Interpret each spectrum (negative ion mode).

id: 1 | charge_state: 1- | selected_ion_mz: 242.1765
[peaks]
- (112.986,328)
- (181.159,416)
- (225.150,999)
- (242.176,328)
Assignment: C13H24NO3-; most likely C13H25NO3 as [M-H]-. No structure assigned. Class: Fatty Acyls. Confidence 0.97. It comes off at 9.5 min.
Peaks:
- m/z 225.150 C13H21O3- (NH3 lost)
- m/z 242.176 C13H24NO3- (precursor)
Possible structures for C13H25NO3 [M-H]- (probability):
- 13-amino-13-oxotridecanoic acid, NC(=O)CCCCCCCCCCCC(=O)O (in silico) 18%
- not listed 82%

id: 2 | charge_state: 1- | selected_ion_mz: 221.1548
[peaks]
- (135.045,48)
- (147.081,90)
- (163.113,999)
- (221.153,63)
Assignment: C14H21O2-; most likely C14H22O2 as [M-H]-. No structure assigned. Confidence 0.90. It comes off at 7.2 min.
Peaks:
- m/z 135.045 C8H7O2- (C6H14 lost)
- m/z 147.081 C10H11O- (C4H10O lost)
- m/z 163.113 C11H15O- (C3H6O lost)
- m/z 221.153 C14H21O2- (precursor)

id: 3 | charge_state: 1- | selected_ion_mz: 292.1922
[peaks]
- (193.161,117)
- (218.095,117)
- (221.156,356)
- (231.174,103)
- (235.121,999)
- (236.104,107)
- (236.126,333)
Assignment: C17H26NO3-; most likely C17H27NO3 as [M-H]-. No structure assigned. Confidence 0.96. It comes off at 6.3 min.
Peaks:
- m/z 193.161 C13H21O- (C4H5NO2 lost)
- m/z 218.095 C13H14O3-•
- m/z 235.121 C13H17NO3-•

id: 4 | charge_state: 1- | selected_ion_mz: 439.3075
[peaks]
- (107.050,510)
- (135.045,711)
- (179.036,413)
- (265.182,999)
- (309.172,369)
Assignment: C25H43O6-; most likely C25H44O6 as [M-H]-. No structure assigned. Confidence 0.92. It comes off at 8.7 min.
Peaks:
- m/z 107.050 C7H7O-
- m/z 135.045 C8H7O2-
- m/z 265.182 C16H25O3- (C9H18O3 lost)

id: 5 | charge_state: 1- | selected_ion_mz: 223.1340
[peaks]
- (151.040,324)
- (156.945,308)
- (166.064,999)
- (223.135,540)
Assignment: C13H19O3-; most likely C13H20O3 as [M-H]-. No structure assigned. Confidence 0.96. It comes off at 6.5 min.
Peaks:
- m/z 151.040 C8H7O3- (C5H12 lost)
- m/z 166.064 C9H10O3-•
- m/z 223.135 C13H19O3- (precursor)

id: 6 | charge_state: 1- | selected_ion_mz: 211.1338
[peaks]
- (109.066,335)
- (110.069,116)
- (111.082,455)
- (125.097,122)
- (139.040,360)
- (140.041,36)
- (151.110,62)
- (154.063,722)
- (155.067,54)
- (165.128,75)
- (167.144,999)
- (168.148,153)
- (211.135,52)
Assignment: Ion formula C12H19O3-; adduct and structure open. Confidence 1.00. It comes off at 6.8 min.
Peaks:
- m/z 109.066 C7H9O- (C5H10O2 lost)
- m/z 111.082 C7H11O- (C5H8O2 lost)
- m/z 125.097 C8H13O- (C4H6O2 lost)
- m/z 139.040 C7H7O3- (C5H12 lost)
- m/z 154.063 C8H10O3-•
- m/z 165.128 C11H17O- (CH2O2 lost)
- m/z 167.144 C11H19O- (CO2 lost)
- m/z 211.135 C12H19O3- (precursor)

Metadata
Species: Asparagopsis taxiformis
Acquired on: Bruker timsTOF
Study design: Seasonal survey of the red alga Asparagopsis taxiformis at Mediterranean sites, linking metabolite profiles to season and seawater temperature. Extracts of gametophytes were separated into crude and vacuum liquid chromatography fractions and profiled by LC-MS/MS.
Sample metadata: sampling year: 2021; time: Fall; material: gametophyte thalli; temp: 27; chromatography: Reversed phase; Phenomenex Kinetex C18 (50 x 2.1mm,1.7um)
Project: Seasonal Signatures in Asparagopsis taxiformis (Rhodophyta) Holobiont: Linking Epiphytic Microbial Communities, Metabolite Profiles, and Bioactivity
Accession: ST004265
